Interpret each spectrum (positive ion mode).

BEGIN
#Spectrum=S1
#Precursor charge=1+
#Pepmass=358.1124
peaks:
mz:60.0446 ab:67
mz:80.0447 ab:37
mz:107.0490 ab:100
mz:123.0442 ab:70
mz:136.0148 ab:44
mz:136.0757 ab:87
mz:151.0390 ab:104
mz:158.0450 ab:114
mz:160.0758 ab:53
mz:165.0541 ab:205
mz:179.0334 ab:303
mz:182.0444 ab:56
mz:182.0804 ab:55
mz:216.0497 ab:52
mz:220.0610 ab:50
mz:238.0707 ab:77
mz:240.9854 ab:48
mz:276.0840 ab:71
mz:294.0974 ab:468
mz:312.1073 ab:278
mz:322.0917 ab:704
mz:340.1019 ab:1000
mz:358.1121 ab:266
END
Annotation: C15H20NO9+; most likely C15H19NO9 as [M+H]+. No structure assigned. Estimated probability 0.96. Eluted at 5.9 min.
Ranked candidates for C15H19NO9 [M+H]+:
O=C(O)C(Cc1ccc(O)cc1)NC(=O)C1OC(O)C(O)C(O)C1O (in silico) 16%
other 84%
Assigned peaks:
358.1121 C15H20NO9+ (precursor)
340.1019 C15H18NO8+ loss of H2O
322.0917 C15H16NO7+ loss of 2 H2O
312.1073 C14H18NO7+ loss of CH2O2
294.0974 C14H16NO6+ loss of CH2O2 + H2O
238.0707 C11H12NO5+
220.0610 C11H10NO4+
216.0497 C8H10NO6+
182.0804 C9H12NO3+
182.0444 C8H8NO4+
179.0334 C9H7O4+
165.0541 C9H9O3+
160.0758 C10H10NO+
158.0450 C6H8NO4+
151.0390 C8H7O3+
136.0757 C8H10NO+
123.0442 C7H7O2+
107.0490 C7H7O+
60.0446 C2H6NO+

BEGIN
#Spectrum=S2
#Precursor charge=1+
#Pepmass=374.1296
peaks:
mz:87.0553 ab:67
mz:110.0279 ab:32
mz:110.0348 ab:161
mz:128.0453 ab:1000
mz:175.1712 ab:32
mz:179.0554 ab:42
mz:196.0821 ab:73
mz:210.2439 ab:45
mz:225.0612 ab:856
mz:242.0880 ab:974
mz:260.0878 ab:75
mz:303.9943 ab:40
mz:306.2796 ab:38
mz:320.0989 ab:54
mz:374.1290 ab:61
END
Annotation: C13H20N5O8+; most likely C13H19N5O8 as [M+H]+. No structure assigned. Estimated probability 0.98. Eluted at 5.9 min.
Ranked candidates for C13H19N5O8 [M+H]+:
NC(=O)CC(NC(=O)c1ncn(C2OC(CO)C(O)C2O)c1N)C(=O)O (in silico) 20%
Nc1c(C(=O)NC(=O)CC(N)C(=O)O)ncn1C1OC(CO)C(O)C1O (in silico) 3%
other 77%
Assigned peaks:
374.1290 C13H20N5O8+ (precursor)
320.0989 C13H14N5O5+ loss of 3 H2O
260.0878 C9H14N3O6+
242.0880 C8H12N5O4+
225.0612 C8H9N4O4+
128.0453 C4H6N3O2+
110.0348 C4H4N3O+
87.0553 C3H7N2O+

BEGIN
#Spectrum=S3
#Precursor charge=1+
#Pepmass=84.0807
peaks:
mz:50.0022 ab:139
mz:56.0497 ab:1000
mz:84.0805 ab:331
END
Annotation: Ion formula C5H10N+; adduct and structure open. Estimated probability 1.00. Eluted at 5.9 min.
Assigned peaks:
84.0805 C5H10N+ (precursor)
56.0497 C3H6N+ loss of C2H4

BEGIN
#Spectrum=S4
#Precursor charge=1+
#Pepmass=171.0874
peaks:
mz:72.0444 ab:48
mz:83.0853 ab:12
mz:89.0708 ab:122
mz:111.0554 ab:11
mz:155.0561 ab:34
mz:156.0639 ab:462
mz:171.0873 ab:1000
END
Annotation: Ion formula C6H11N4O2+; adduct and structure open. Estimated probability 1.00. Eluted at 6.0 min.
Assigned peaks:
171.0873 C6H11N4O2+ (precursor)
156.0639 C5H8N4O2+•
155.0561 C5H7N4O2+ loss of CH4
89.0708 C3H9N2O+ loss of C3H2N2O
72.0444 C3H6NO+ loss of C3H5N3O

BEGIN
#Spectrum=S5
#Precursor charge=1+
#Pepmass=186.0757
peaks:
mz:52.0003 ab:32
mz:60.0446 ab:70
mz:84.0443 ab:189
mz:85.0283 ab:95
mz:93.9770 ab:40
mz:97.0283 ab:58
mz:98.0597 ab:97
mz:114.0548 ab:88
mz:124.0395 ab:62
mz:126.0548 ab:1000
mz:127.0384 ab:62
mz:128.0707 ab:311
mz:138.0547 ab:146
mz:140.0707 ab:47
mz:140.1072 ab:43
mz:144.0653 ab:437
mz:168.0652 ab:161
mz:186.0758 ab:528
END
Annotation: Ion formula C8H12NO4+; adduct and structure open. Estimated probability 1.00. Eluted at 6.0 min.
Ranked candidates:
CC(=O)NC1C2OCC(O2)C(O)C1O as [M+H-H2O]+ 6%
N-acetylglucosamine, CC(=O)NC1C(O)OC(CO)C(O)C1O as [M+H-2H2O]+ 5%
CC(=O)NC1=CC(O)C(CO)OC1O as [M+H-H2O]+ 3%
other 86%
Assigned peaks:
186.0758 C8H12NO4+ (precursor)
168.0652 C8H10NO3+ loss of H2O
144.0653 C6H10NO3+ loss of C2H2O
140.0707 C7H10NO2+ loss of CH2O2
138.0547 C7H8NO2+ loss of CH4O2
128.0707 C6H10NO2+ loss of C2H2O2
127.0384 C6H7O3+ loss of C2H5NO
126.0548 C6H8NO2+ loss of C2H4O2
124.0395 C6H6NO2+ loss of C2H6O2
114.0548 C5H8NO2+ loss of C3H4O2
98.0597 C5H8NO+ loss of C3H4O3
97.0283 C5H5O2+ loss of C3H7NO2
85.0283 C4H5O2+
84.0443 C4H6NO+
60.0446 C2H6NO+

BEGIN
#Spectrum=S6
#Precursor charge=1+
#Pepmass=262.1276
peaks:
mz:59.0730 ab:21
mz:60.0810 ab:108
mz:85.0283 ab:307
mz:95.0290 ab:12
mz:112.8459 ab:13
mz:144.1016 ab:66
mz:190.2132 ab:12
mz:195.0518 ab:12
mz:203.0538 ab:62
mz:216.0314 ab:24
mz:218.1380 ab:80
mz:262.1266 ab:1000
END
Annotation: acylcarnitine; CAR 4:1;O2; C11H19NO6; [M+H]+. Only the carbons, unsaturation and extra oxygens of the chain are known. Eluted at 6.0 min.
Assigned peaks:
262.1266 C11H20NO6+ (precursor)
218.1380 C10H20NO4+ loss of CO2
203.0538 C8H11O6+ loss of C3H9N
144.1016 C7H14NO2+
85.0283 C4H5O2+
60.0810 C3H10N+

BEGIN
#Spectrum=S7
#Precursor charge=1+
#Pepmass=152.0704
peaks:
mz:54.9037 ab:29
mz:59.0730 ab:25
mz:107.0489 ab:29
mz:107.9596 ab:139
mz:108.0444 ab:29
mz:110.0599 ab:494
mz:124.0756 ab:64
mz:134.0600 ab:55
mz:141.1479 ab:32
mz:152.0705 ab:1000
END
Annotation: Ion formula C8H10NO2+; adduct and structure open. Estimated probability 1.00. Eluted at 6.0 min.
Assigned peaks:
152.0705 C8H10NO2+ (precursor)
134.0600 C8H8NO+ loss of H2O
124.0756 C7H10NO+ loss of CO
110.0599 C6H8NO+ loss of C2H2O
108.0444 C6H6NO+ loss of C2H4O
107.0489 C7H7O+ loss of CH3NO

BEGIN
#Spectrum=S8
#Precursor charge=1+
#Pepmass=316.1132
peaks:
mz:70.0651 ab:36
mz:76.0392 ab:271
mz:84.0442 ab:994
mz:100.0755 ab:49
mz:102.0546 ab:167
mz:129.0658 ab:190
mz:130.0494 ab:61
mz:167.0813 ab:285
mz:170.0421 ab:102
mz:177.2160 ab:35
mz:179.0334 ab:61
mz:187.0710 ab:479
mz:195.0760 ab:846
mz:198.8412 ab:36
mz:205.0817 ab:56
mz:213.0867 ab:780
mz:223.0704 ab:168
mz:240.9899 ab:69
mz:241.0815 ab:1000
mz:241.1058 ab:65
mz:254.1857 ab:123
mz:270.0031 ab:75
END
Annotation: Ion formula C12H18N3O7+; adduct and structure open. Estimated probability 1.00. Eluted at 6.0 min.
Ranked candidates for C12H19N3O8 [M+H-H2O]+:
Glu-Glu-Gly, NC(CCC(=O)O)C(=O)NC(CCC(=O)O)C(=O)NCC(=O)O 21%
other 79%
Assigned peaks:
241.0815 C10H13N2O5+ loss of C2H5NO2
223.0704 C10H11N2O4+ loss of C2H7NO3
213.0867 C9H13N2O4+
205.0817 C7H13N2O5+
195.0760 C9H11N2O3+
187.0710 C7H11N2O4+
179.0334 C9H7O4+
167.0813 C8H11N2O2+
130.0494 C5H8NO3+
129.0658 C5H9N2O2+
102.0546 C4H8NO2+
100.0755 C5H10NO+
84.0442 C4H6NO+
76.0392 C2H6NO2+

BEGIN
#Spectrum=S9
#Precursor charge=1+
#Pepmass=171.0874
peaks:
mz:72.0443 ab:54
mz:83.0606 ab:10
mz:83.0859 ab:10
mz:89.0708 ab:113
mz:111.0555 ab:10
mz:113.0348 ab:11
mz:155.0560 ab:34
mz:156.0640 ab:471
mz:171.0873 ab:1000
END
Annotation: Ion formula C6H11N4O2+; adduct and structure open. Estimated probability 1.00. Eluted at 6.1 min.
Assigned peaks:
171.0873 C6H11N4O2+ (precursor)
156.0640 C5H8N4O2+•
155.0560 C5H7N4O2+ loss of CH4
89.0708 C3H9N2O+ loss of C3H2N2O
72.0443 C3H6NO+ loss of C3H5N3O

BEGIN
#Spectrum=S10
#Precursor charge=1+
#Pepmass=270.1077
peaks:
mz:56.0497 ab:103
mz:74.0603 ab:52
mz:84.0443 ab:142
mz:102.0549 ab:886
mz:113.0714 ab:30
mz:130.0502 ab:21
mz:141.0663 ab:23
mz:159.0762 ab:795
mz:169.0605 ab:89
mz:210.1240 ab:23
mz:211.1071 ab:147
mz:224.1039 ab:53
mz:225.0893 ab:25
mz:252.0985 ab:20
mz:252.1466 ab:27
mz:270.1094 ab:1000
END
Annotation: Ion formula C11H16N3O5+; adduct and structure open. Another ion of the same compound would help confirm this. Estimated probability 0.92. Eluted at 6.1 min.
Assigned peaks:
270.1094 C11H16N3O5+ (precursor)
211.1071 C10H15N2O3+ loss of CHNO2
169.0605 C7H9N2O3+
159.0762 C6H11N2O3+
102.0549 C4H8NO2+
84.0443 C4H6NO+
74.0603 C3H8NO+
56.0497 C3H6N+

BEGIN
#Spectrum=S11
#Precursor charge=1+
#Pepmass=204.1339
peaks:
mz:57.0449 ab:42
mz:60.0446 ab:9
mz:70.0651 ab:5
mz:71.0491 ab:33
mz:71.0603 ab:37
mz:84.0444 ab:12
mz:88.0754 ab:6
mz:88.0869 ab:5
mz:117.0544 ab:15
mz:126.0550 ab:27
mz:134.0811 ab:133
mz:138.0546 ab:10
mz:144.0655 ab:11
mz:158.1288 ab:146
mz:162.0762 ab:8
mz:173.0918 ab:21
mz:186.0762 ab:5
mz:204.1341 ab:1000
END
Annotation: C8H18N3O3+; most likely C8H17N3O3 as [M+H]+. No structure assigned. Estimated probability 0.96. Eluted at 6.1 min.
Ranked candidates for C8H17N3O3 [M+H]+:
CN=C(NC)NCCCC(O)C(=O)O (in silico) 22%
other 78%
Assigned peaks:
204.1341 C8H18N3O3+ (precursor)
173.0918 C7H13N2O3+ loss of CH5N
158.1288 C7H16N3O+ loss of CH2O2
144.0655 C6H10NO3+ loss of C2H8N2
134.0811 C5H12NO3+ loss of C3H6N2
126.0550 C6H8NO2+ loss of C2H10N2O
117.0544 C5H9O3+ loss of C3H9N3
88.0754 C4H10NO+
84.0444 C4H6NO+
71.0603 C3H7N2+
71.0491 C4H7O+
60.0446 C2H6NO+
57.0449 C2H5N2+

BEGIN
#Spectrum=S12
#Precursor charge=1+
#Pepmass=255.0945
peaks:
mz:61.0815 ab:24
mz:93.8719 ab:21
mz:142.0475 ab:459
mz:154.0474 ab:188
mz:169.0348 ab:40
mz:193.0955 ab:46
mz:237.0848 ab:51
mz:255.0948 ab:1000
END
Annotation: C9H16N2NaO5+; most likely C9H16N2O5 as [M+Na]+. No structure assigned. Likely class: Carboxylic acids and derivatives. Estimated probability 0.99. Eluted at 6.1 min.
Ranked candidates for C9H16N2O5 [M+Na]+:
Hydroxyprolyl-Threonine, CC(O)C(NC(=O)C1CC(O)CN1)C(=O)O 24%
2-[[(2S)-2-acetamidopropanoyl]amino]-3-hydroxybutanoic acid, CC(=O)NC(C)C(=O)NC(C(=O)O)C(C)O (in silico) 5%
other 71%
Assigned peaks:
255.0948 C9H16N2NaO5+ (precursor)
237.0848 C9H14N2NaO4+ loss of H2O
193.0955 C8H14N2NaO2+ loss of CH2O3
154.0474 C5H9NNaO3+
142.0475 C4H9NNaO3+

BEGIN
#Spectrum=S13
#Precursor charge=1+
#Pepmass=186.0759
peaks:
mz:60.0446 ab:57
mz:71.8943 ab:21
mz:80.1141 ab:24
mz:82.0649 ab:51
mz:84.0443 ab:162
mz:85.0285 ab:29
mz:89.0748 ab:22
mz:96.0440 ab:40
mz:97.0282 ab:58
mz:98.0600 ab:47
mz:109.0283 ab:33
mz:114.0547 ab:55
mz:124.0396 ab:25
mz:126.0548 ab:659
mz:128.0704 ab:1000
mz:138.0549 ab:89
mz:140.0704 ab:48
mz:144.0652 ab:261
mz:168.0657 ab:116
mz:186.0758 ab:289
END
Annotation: Ion formula C8H12NO4+; adduct and structure open. Estimated probability 1.00. Eluted at 6.1 min.
Assigned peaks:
186.0758 C8H12NO4+ (precursor)
168.0657 C8H10NO3+ loss of H2O
144.0652 C6H10NO3+ loss of C2H2O
140.0704 C7H10NO2+ loss of CH2O2
138.0549 C7H8NO2+ loss of CH4O2
128.0704 C6H10NO2+ loss of C2H2O2
126.0548 C6H8NO2+ loss of C2H4O2
114.0547 C5H8NO2+ loss of C3H4O2
98.0600 C5H8NO+ loss of C3H4O3
97.0282 C5H5O2+ loss of C3H7NO2
84.0443 C4H6NO+
82.0649 C5H8N+
60.0446 C2H6NO+

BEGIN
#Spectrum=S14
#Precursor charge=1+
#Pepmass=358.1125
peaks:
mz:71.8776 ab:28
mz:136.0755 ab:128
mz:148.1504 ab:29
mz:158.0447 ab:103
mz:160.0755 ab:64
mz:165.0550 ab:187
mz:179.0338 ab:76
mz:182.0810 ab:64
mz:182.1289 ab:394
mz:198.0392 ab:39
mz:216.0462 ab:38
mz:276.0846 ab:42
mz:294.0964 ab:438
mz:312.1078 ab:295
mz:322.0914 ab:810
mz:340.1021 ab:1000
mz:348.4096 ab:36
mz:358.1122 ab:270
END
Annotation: C15H20NO9+; most likely C15H19NO9 as [M+H]+. No structure assigned. Estimated probability 0.97. Eluted at 6.1 min.
Ranked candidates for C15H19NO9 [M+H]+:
O=C(O)C(Cc1ccc(O)cc1)NC(=O)C1OC(O)C(O)C(O)C1O (in silico) 16%
other 84%
Assigned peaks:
358.1122 C15H20NO9+ (precursor)
340.1021 C15H18NO8+ loss of H2O
322.0914 C15H16NO7+ loss of 2 H2O
312.1078 C14H18NO7+ loss of CH2O2
294.0964 C14H16NO6+ loss of CH2O2 + H2O
182.0810 C9H12NO3+
179.0338 C9H7O4+
165.0550 C9H9O3+
160.0755 C10H10NO+
158.0447 C6H8NO4+
136.0755 C8H10NO+

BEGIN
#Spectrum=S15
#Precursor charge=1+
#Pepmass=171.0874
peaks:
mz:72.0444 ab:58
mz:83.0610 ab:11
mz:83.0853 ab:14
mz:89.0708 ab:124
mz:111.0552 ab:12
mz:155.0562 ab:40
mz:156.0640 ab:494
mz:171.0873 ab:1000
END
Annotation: Ion formula C6H11N4O2+; adduct and structure open. Estimated probability 1.00. Eluted at 6.2 min.
Assigned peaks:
171.0873 C6H11N4O2+ (precursor)
156.0640 C5H8N4O2+•
155.0562 C5H7N4O2+ loss of CH4
89.0708 C3H9N2O+ loss of C3H2N2O
72.0444 C3H6NO+ loss of C3H5N3O

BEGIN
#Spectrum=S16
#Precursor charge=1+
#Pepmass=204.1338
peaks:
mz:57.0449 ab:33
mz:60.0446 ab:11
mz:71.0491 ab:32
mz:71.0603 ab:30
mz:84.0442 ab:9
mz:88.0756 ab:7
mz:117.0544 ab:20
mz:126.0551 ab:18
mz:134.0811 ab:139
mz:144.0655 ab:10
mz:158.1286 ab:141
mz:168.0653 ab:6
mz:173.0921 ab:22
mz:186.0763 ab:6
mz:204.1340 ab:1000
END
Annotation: C8H18N3O3+; most likely C8H17N3O3 as [M+H]+. No structure assigned. Estimated probability 0.97. Eluted at 6.2 min.
Ranked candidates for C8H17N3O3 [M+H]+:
CN=C(NC)NCCCC(O)C(=O)O (in silico) 22%
other 78%
Assigned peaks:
204.1340 C8H18N3O3+ (precursor)
173.0921 C7H13N2O3+ loss of CH5N
158.1286 C7H16N3O+ loss of CH2O2
144.0655 C6H10NO3+ loss of C2H8N2
134.0811 C5H12NO3+ loss of C3H6N2
126.0551 C6H8NO2+ loss of C2H10N2O
117.0544 C5H9O3+ loss of C3H9N3
88.0756 C4H10NO+
84.0442 C4H6NO+
71.0603 C3H7N2+
71.0491 C4H7O+
60.0446 C2H6NO+
57.0449 C2H5N2+

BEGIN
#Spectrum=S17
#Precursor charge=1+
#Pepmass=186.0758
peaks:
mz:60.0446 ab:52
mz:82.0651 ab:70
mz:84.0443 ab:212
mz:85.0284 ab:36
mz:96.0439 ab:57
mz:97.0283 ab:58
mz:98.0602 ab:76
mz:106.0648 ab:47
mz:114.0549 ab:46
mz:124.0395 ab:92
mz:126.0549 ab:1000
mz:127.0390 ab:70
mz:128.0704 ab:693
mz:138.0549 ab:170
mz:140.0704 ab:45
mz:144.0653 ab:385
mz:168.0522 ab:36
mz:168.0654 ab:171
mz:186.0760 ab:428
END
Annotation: Ion formula C8H12NO4+; adduct and structure open. Estimated probability 1.00. Eluted at 6.2 min.
Ranked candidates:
CC(=O)NC1C2OCC(O2)C(O)C1O as [M+H-H2O]+ 6%
N-acetylglucosamine, CC(=O)NC1C(O)OC(CO)C(O)C1O as [M+H-2H2O]+ 5%
CC(=O)NC1=CC(O)C(CO)OC1O as [M+H-H2O]+ 3%
other 86%
Assigned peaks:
186.0760 C8H12NO4+ (precursor)
168.0654 C8H10NO3+ loss of H2O
144.0653 C6H10NO3+ loss of C2H2O
140.0704 C7H10NO2+ loss of CH2O2
138.0549 C7H8NO2+ loss of CH4O2
128.0704 C6H10NO2+ loss of C2H2O2
127.0390 C6H7O3+ loss of C2H5NO
126.0549 C6H8NO2+ loss of C2H4O2
124.0395 C6H6NO2+ loss of C2H6O2
114.0549 C5H8NO2+ loss of C3H4O2
106.0648 C7H8N+ loss of CH4O4
98.0602 C5H8NO+ loss of C3H4O3
97.0283 C5H5O2+ loss of C3H7NO2
96.0439 C5H6NO+ loss of C3H6O3
84.0443 C4H6NO+
82.0651 C5H8N+
60.0446 C2H6NO+

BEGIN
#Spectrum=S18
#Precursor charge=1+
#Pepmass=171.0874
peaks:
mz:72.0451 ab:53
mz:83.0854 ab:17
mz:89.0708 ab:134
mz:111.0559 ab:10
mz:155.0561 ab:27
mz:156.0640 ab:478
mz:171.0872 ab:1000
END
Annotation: Ion formula C6H11N4O2+; adduct and structure open. Estimated probability 1.00. Eluted at 6.3 min.
Assigned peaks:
171.0872 C6H11N4O2+ (precursor)
156.0640 C5H8N4O2+•
155.0561 C5H7N4O2+ loss of CH4
89.0708 C3H9N2O+ loss of C3H2N2O
72.0451 C3H6NO+ loss of C3H5N3O

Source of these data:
Organism or sample type: Homo sapiens
Method: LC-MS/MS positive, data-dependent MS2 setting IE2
Material: meconium
Dataset: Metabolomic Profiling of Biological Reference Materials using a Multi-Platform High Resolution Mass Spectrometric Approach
